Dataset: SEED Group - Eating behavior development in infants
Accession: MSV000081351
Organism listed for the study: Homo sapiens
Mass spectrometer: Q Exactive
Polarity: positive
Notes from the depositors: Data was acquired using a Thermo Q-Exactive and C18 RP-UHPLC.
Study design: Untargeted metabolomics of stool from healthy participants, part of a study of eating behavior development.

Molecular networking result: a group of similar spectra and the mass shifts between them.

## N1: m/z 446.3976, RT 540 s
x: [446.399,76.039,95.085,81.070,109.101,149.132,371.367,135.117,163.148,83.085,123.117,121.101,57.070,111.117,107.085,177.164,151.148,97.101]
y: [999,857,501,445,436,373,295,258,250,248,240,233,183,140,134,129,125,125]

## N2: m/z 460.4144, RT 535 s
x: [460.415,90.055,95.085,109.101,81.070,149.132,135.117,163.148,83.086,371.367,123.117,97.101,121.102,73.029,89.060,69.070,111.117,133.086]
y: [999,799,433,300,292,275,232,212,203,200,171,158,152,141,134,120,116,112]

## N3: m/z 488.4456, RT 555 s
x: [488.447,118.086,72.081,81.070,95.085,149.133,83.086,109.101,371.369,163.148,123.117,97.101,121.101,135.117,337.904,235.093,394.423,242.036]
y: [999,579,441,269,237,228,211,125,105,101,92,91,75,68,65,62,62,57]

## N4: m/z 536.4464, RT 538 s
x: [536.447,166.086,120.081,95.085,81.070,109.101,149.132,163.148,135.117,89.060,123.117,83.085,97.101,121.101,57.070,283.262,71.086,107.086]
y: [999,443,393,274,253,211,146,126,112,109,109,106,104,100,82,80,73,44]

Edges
N4 = N2 +C6H4 (76.032)
N4 = N1 +C7H6 (90.049)
N4 = N3 +C4 (48.001)

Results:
N4: Main product ions: 166.086 C9H12NO2+, 120.081 C8H10N+, 95.085 C7H11+, 81.070 C6H9+. Level 2: C36H57NO2 | [M+H]+ | CC(C)CCCC(C)C1CCC2C3CCC4CC(NC(Cc5ccccc5)C(=O)O)CCC4(C)C3CCC12C
N2: Ion C30H54NO2+, likely [M+H]+ of C30H53NO2; structure open. Class: Steroids and steroid derivatives.
N1: [M+H]+ of C29H51NO2; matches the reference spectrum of C(CCC(C)C)C(C)C1CCC2C3CCC4CC(NCC(=O)O)CCC4(C)C3CCC12C. Regioisomers cannot be ruled out by MS2.
N3: Ion C32H58NO2+, likely [M+H]+ of C32H57NO2; structure open. Class: Steroids and steroid derivatives.
